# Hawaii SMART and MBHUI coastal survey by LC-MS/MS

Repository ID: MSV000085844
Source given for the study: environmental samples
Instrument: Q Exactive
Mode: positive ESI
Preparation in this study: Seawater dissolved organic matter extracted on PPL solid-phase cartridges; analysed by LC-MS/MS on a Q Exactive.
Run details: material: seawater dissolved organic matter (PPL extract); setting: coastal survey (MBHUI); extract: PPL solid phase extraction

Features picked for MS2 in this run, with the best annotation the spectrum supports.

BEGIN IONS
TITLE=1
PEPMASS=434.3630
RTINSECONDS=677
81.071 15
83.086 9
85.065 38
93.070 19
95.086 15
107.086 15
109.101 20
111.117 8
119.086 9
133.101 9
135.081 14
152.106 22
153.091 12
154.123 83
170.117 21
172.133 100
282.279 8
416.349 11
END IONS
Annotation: No annotation.

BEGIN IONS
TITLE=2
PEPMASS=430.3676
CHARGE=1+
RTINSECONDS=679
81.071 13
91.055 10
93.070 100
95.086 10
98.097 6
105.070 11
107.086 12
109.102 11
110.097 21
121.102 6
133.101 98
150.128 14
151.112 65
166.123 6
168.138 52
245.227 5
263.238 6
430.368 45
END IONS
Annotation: Composition C28H48NO2+; not identified further. Estimated probability 1.00.
Peak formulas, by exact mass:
81.071 = C6H9+
91.055 = C7H7+
93.070 = C7H9+
95.086 = C7H11+
98.097 = C6H12N+
105.070 = C8H9+
107.086 = C8H11+
109.102 = C8H13+
110.097 = C7H12N+
121.102 = C9H13+
133.101 = C10H13+
150.128 = C10H16N+
151.112 = C10H15O+
166.123 = C10H16NO+
168.138 = C10H18NO+
245.227 = C18H29+
263.238 = C18H31O+
430.368 = C28H48NO2+ (precursor)

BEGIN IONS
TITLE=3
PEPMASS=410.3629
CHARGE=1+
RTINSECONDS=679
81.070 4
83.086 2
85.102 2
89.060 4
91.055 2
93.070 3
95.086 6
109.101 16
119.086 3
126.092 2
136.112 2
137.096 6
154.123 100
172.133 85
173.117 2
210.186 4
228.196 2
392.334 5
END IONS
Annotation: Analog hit: GABA-C16:0 | CCCCCCCCCCCCCCCC(=O)NCCCC(=O)O | [M+H]+ | delta +68.0626 | +C5H8. (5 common, 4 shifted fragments) So [M+H]+ of C25H47NO3. The link is tentative.
Peak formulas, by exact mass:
81.070 = C6H9+
83.086 = C6H11+
85.102 = C6H13+
95.086 = C7H11+
109.101 = C8H13+
154.123 = C9H16NO+
172.133 = C9H18NO2+

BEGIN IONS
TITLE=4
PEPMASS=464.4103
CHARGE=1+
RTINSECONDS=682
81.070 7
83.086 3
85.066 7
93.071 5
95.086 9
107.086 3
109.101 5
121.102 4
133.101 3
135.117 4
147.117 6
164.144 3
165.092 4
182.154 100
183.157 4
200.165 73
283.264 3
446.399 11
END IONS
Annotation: Composition C29H54NO3+; not identified further. Estimated probability 0.91.
Peak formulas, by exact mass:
81.070 = C6H9+
85.066 = C5H9O+
93.071 = C7H9+
95.086 = C7H11+
109.101 = C8H13+
147.117 = C11H15+
182.154 = C11H20NO+
200.165 = C11H22NO2+
446.399 = C29H52NO2+

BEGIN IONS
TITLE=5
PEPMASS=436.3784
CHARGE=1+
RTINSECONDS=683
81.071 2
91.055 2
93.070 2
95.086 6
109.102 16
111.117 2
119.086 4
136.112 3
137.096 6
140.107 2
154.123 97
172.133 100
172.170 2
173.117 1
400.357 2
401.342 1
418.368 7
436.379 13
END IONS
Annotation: Level 3: related to FA 18:1 amide of gamma-aminobutyric acid, with +C5H8 (+68.0626 Da). (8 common, 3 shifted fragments) So [M+H]+ of C27H49NO3. The scaffold is a hypothesis.
Peak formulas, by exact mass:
81.071 = C6H9+
91.055 = C7H7+
93.070 = C7H9+
95.086 = C7H11+
109.102 = C8H13+
111.117 = C8H15+
154.123 = C9H16NO+
172.133 = C9H18NO2+
436.379 = C27H50NO3+ (precursor)

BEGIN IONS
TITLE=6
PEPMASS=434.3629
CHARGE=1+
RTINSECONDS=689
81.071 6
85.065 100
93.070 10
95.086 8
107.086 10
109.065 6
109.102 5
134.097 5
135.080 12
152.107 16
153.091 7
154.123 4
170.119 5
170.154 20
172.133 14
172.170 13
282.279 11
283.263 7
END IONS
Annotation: Likely formula C27H47NO3 ([M+H]+, ion C27H48NO3+). Estimated probability 0.86.
Peak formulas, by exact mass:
81.071 = C6H9+
85.065 = C5H9O+
93.070 = C7H9+
95.086 = C7H11+
107.086 = C8H11+
109.065 = C7H9O+
109.102 = C8H13+
134.097 = C9H12N+
135.080 = C9H11O+
152.107 = C9H14NO+
153.091 = C9H13O2+
154.123 = C9H16NO+
170.119 = C9H16NO2+
170.154 = C10H20NO+
172.133 = C9H18NO2+
172.170 = C10H22NO+
283.263 = C18H35O2+

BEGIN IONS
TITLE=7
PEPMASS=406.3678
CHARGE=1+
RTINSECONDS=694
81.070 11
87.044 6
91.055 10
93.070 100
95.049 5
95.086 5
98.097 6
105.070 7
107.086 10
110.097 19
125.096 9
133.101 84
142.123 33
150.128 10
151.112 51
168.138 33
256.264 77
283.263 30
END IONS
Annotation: Composition C26H48NO2+; not identified further. Estimated probability 0.96.
Peak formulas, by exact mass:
81.070 = C6H9+
87.044 = C4H7O2+
91.055 = C7H7+
93.070 = C7H9+
95.049 = C6H7O+
95.086 = C7H11+
98.097 = C6H12N+
105.070 = C8H9+
107.086 = C8H11+
110.097 = C7H12N+
125.096 = C8H13O+
133.101 = C10H13+
142.123 = C8H16NO+
150.128 = C10H16N+
151.112 = C10H15O+
168.138 = C10H18NO+
256.264 = C16H34NO+
283.263 = C18H35O2+

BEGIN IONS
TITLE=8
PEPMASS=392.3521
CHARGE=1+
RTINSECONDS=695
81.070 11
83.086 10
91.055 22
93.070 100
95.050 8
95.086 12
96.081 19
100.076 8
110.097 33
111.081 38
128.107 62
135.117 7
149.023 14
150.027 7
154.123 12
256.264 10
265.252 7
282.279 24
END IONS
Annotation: Composition C25H46NO2+; not identified further. Estimated probability 0.93.
Peak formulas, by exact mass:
81.070 = C6H9+
83.086 = C6H11+
91.055 = C7H7+
93.070 = C7H9+
95.050 = C6H7O+
95.086 = C7H11+
96.081 = C6H10N+
100.076 = C5H10NO+
110.097 = C7H12N+
111.081 = C7H11O+
128.107 = C7H14NO+
135.117 = C10H15+
154.123 = C9H16NO+
256.264 = C16H34NO+
265.252 = C18H33O+
282.279 = C18H36NO+

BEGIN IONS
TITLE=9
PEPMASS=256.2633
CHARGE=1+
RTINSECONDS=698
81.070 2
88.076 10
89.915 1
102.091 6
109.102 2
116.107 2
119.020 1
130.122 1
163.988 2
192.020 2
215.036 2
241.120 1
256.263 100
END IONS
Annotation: Likely formula C16H33NO ([M+H]+, ion C16H34NO+). Estimated probability 0.92.
Peak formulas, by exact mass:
81.070 = C6H9+
88.076 = C4H10NO+
102.091 = C5H12NO+
109.102 = C8H13+
116.107 = C6H14NO+
256.263 = C16H34NO+ (precursor)
Ranked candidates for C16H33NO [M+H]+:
Palmitamide, CCCCCCCCCCCCCCCC(N)=O, p=0.16
not listed, p=0.84

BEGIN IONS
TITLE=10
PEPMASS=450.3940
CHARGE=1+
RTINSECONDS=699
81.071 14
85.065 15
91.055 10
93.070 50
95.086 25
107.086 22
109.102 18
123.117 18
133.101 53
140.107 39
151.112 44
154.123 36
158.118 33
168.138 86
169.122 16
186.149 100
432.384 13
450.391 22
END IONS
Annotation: Composition C28H52NO3+; not identified further. Estimated probability 0.99.
Peak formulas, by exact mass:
81.071 = C6H9+
85.065 = C5H9O+
91.055 = C7H7+
93.070 = C7H9+
95.086 = C7H11+
107.086 = C8H11+
109.102 = C8H13+
123.117 = C9H15+
133.101 = C10H13+
140.107 = C8H14NO+
151.112 = C10H15O+
154.123 = C9H16NO+
158.118 = C8H16NO2+
168.138 = C10H18NO+
169.122 = C10H17O2+
186.149 = C10H20NO2+
432.384 = C28H50NO2+
450.391 = C28H52NO3+ (precursor)

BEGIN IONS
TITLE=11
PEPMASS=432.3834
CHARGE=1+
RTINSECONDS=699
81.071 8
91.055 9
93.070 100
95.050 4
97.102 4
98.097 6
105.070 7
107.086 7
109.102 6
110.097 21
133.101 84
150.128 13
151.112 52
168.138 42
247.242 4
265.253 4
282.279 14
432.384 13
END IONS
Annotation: Likely formula C28H49NO2 ([M+H]+, ion C28H50NO2+). Estimated probability 0.77.
Peak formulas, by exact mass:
81.071 = C6H9+
91.055 = C7H7+
93.070 = C7H9+
95.050 = C6H7O+
97.102 = C7H13+
98.097 = C6H12N+
105.070 = C8H9+
107.086 = C8H11+
109.102 = C8H13+
110.097 = C7H12N+
133.101 = C10H13+
150.128 = C10H16N+
151.112 = C10H15O+
168.138 = C10H18NO+
247.242 = C18H31+
282.279 = C18H36NO+
432.384 = C28H50NO2+ (precursor)

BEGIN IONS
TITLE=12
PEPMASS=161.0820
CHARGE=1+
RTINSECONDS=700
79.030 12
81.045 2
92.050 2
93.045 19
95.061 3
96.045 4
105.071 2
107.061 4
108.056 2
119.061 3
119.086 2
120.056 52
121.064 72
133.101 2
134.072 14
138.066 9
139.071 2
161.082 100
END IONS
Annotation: Composition C8H9N4+; not identified further. Estimated probability 1.00.
Peak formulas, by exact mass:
79.030 = C4H3N2+
93.045 = C5H5N2+
107.061 = C6H7N2+
119.061 = C7H7N2+
120.056 = C6H6N3+
121.064 = C6H7N3+•
134.072 = C7H8N3+
161.082 = C8H9N4+ (precursor)

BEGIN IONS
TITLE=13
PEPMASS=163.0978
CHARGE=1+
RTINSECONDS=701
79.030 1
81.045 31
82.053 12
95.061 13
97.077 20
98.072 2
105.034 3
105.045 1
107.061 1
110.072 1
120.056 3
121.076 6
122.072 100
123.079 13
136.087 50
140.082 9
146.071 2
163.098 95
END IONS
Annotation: Composition C8H11N4+; not identified further. Estimated probability 1.00.
Peak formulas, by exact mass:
81.045 = C4H5N2+
95.061 = C5H7N2+
97.077 = C5H9N2+
121.076 = C7H9N2+
122.072 = C6H8N3+
123.079 = C6H9N3+•
136.087 = C7H10N3+
163.098 = C8H11N4+ (precursor)

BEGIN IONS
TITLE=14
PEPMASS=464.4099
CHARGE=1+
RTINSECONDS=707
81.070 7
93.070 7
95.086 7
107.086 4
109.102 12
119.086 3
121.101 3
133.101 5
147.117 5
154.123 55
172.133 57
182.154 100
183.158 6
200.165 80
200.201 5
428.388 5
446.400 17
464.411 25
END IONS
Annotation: Composition C29H54NO3+; not identified further. Estimated probability 0.91.
Peak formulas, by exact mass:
81.070 = C6H9+
93.070 = C7H9+
95.086 = C7H11+
109.102 = C8H13+
133.101 = C10H13+
147.117 = C11H15+
154.123 = C9H16NO+
172.133 = C9H18NO2+
182.154 = C11H20NO+
200.165 = C11H22NO2+
200.201 = C12H26NO+
446.400 = C29H52NO2+
464.411 = C29H54NO3+ (precursor)

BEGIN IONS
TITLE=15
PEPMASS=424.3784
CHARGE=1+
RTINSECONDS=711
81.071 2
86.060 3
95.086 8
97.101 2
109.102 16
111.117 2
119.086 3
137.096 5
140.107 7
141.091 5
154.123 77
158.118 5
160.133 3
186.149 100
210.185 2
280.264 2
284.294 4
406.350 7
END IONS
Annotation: Likely formula C26H49NO3 ([M+H]+, ion C26H50NO3+). Estimated probability 0.98.
Peak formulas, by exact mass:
95.086 = C7H11+
109.102 = C8H13+
137.096 = C9H13O+
140.107 = C8H14NO+
141.091 = C8H13O2+
154.123 = C9H16NO+
158.118 = C8H16NO2+
186.149 = C10H20NO2+

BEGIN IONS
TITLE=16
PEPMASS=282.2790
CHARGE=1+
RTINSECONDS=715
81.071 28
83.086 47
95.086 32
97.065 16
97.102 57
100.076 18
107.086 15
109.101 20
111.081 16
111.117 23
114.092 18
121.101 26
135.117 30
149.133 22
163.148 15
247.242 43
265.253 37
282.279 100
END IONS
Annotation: Composition C18H36NO+; not identified further. Class: Fatty Acyls. Estimated probability 1.00.
Peak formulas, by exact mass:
81.071 = C6H9+
83.086 = C6H11+
95.086 = C7H11+
97.065 = C6H9O+
97.102 = C7H13+
100.076 = C5H10NO+
107.086 = C8H11+
109.101 = C8H13+
111.081 = C7H11O+
111.117 = C8H15+
114.092 = C6H12NO+
121.101 = C9H13+
135.117 = C10H15+
149.133 = C11H17+
247.242 = C18H31+
265.253 = C18H33O+
282.279 = C18H36NO+ (precursor)

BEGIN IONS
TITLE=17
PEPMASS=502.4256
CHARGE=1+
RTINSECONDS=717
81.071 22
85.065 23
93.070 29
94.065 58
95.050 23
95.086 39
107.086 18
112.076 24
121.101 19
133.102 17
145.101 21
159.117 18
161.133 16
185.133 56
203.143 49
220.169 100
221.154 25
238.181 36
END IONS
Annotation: Composition C32H56NO3+; not identified further. Estimated probability 0.94.
Peak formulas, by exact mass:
81.071 = C6H9+
85.065 = C5H9O+
93.070 = C7H9+
94.065 = C6H8N+
95.050 = C6H7O+
95.086 = C7H11+
107.086 = C8H11+
112.076 = C6H10NO+
121.101 = C9H13+
133.102 = C10H13+
145.101 = C11H13+
159.117 = C12H15+
161.133 = C12H17+
185.133 = C14H17+
203.143 = C14H19O+
220.169 = C14H22NO+
221.154 = C14H21O2+
238.181 = C14H24NO2+

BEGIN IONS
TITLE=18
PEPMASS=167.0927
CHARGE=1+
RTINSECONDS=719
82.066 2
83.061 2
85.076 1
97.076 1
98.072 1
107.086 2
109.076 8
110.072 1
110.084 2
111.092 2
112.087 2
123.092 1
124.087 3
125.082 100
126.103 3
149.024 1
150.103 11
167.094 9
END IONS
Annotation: Likely formula C7H10N4O ([M+H]+, ion C7H11N4O+). Class: Organonitrogen compounds. Estimated probability 0.94.
Peak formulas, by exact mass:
109.076 = C6H9N2+
125.082 = C5H9N4+
167.094 = C7H11N4O+ (precursor)
Ranked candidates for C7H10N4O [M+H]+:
CC(=O)Nc1nc(C)nc(C)n1 (in silico), p=0.06
CC(=O)Nc1nnc(C)c(C)n1 (in silico), p=0.05
N-[6-(methylamino)pyrimidin-4-yl]acetamide, CNc1cc(NC(C)=O)ncn1, p=0.04
not listed, p=0.85

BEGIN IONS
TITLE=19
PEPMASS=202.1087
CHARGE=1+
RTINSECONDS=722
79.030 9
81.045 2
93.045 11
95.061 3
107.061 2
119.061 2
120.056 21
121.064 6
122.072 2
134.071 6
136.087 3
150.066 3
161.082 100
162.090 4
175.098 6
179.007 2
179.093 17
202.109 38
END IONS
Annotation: Composition C10H12N5+; not identified further. Estimated probability 0.99.
Peak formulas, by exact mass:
79.030 = C4H3N2+
93.045 = C5H5N2+
120.056 = C6H6N3+
134.071 = C7H8N3+
161.082 = C8H9N4+
175.098 = C9H11N4+
202.109 = C10H12N5+ (precursor)

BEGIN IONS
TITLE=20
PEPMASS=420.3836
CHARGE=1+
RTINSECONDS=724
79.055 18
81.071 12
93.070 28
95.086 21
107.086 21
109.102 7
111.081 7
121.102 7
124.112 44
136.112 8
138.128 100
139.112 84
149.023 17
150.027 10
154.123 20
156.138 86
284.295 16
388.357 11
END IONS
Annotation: Composition C27H50NO2+; not identified further. Estimated probability 0.97.
Peak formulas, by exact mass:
79.055 = C6H7+
81.071 = C6H9+
93.070 = C7H9+
95.086 = C7H11+
107.086 = C8H11+
109.102 = C8H13+
111.081 = C7H11O+
121.102 = C9H13+
124.112 = C8H14N+
136.112 = C9H14N+
138.128 = C9H16N+
139.112 = C9H15O+
154.123 = C9H16NO+
156.138 = C9H18NO+
284.295 = C18H38NO+

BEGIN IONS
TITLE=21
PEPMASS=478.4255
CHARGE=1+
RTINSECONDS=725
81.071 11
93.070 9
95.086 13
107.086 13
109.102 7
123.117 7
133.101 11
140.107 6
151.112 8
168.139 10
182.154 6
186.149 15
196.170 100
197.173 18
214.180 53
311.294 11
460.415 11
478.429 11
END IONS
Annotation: Ion formula probably C30H56NO3+. Estimated probability 0.80.
Peak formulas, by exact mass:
81.071 = C6H9+
93.070 = C7H9+
95.086 = C7H11+
107.086 = C8H11+
109.102 = C8H13+
123.117 = C9H15+
133.101 = C10H13+
140.107 = C8H14NO+
151.112 = C10H15O+
168.139 = C10H18NO+
182.154 = C11H20NO+
186.149 = C10H20NO2+
196.170 = C12H22NO+
214.180 = C12H24NO2+
460.415 = C30H54NO2+
478.429 = C30H56NO3+ (precursor)

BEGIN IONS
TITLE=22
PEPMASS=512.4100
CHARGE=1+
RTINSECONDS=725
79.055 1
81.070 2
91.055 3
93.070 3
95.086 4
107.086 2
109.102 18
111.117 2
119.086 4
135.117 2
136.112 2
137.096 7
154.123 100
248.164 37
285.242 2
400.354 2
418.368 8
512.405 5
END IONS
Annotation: Composition C33H54NO3+; not identified further. Estimated probability 0.99.
Peak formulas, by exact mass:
95.086 = C7H11+
109.102 = C8H13+
119.086 = C9H11+
137.096 = C9H13O+
154.123 = C9H16NO+
248.164 = C15H22NO2+
418.368 = C27H48NO2+

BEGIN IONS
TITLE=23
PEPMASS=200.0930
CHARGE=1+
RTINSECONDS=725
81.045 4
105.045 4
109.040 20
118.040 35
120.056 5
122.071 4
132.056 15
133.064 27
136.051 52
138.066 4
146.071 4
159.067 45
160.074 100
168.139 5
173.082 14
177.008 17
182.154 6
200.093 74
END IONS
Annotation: Composition C10H10N5+; not identified further. Estimated probability 0.93.
Peak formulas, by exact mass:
105.045 = C6H5N2+
118.040 = C6H4N3+
120.056 = C6H6N3+
122.071 = C6H8N3+
132.056 = C7H6N3+
133.064 = C7H7N3+•
159.067 = C8H7N4+
160.074 = C8H8N4+•
173.082 = C9H9N4+
200.093 = C10H10N5+ (precursor)

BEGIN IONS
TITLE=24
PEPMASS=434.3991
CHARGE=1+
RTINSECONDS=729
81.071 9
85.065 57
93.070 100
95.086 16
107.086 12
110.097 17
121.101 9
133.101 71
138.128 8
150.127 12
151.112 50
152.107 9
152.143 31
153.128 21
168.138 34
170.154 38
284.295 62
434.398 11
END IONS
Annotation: Ion formula probably C28H52NO2+. Estimated probability 0.84.
Peak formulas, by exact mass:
81.071 = C6H9+
85.065 = C5H9O+
93.070 = C7H9+
95.086 = C7H11+
107.086 = C8H11+
110.097 = C7H12N+
121.101 = C9H13+
133.101 = C10H13+
138.128 = C9H16N+
150.127 = C10H16N+
151.112 = C10H15O+
152.107 = C9H14NO+
152.143 = C10H18N+
153.128 = C10H17O+
168.138 = C10H18NO+
170.154 = C10H20NO+
284.295 = C18H38NO+
434.398 = C28H52NO2+ (precursor)

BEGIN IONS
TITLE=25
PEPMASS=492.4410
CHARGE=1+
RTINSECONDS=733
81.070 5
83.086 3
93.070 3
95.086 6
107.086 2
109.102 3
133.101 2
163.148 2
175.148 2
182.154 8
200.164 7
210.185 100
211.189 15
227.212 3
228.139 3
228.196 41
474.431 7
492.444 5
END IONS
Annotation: Lipid Cer 31:3;O2 (C31H57NO3, [M+H]+); chains and positions are not fixed. Estimated probability 0.95.
Peak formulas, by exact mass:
81.070 = C6H9+
95.086 = C7H11+
182.154 = C11H20NO+
200.164 = C11H22NO2+
210.185 = C13H24NO+
228.196 = C13H26NO2+
474.431 = C31H56NO2+
492.444 = C31H58NO3+ (precursor)

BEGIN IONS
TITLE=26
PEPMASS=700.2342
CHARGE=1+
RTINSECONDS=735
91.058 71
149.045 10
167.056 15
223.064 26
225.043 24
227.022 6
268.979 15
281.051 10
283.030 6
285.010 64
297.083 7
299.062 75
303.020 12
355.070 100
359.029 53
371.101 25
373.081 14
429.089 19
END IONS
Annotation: Unknown.

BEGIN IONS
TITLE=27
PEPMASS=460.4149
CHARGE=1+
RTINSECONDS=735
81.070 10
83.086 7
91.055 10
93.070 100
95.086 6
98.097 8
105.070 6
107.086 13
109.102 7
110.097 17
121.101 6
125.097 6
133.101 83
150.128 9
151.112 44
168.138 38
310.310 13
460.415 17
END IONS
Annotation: Composition C30H54NO2+; not identified further. Estimated probability 0.97.
Peak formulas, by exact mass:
81.070 = C6H9+
83.086 = C6H11+
91.055 = C7H7+
93.070 = C7H9+
95.086 = C7H11+
98.097 = C6H12N+
105.070 = C8H9+
107.086 = C8H11+
109.102 = C8H13+
110.097 = C7H12N+
121.101 = C9H13+
125.097 = C8H13O+
133.101 = C10H13+
150.128 = C10H16N+
151.112 = C10H15O+
168.138 = C10H18NO+
460.415 = C30H54NO2+ (precursor)

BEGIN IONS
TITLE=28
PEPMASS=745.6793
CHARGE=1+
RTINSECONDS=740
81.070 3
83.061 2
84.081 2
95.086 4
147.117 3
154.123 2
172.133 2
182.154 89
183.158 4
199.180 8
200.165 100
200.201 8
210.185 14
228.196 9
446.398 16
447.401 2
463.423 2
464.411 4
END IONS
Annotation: No annotation.

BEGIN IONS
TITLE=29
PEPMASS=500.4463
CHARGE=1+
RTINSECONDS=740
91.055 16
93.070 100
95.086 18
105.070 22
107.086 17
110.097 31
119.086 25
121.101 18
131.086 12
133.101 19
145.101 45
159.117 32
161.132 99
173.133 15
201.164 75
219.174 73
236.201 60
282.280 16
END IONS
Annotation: Composition C33H58NO2+; not identified further. Estimated probability 0.91.
Peak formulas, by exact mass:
91.055 = C7H7+
93.070 = C7H9+
95.086 = C7H11+
105.070 = C8H9+
107.086 = C8H11+
110.097 = C7H12N+
119.086 = C9H11+
121.101 = C9H13+
131.086 = C10H11+
133.101 = C10H13+
145.101 = C11H13+
159.117 = C12H15+
161.132 = C12H17+
173.133 = C13H17+
201.164 = C15H21+
219.174 = C15H23O+
236.201 = C15H26NO+
282.280 = C18H36NO+
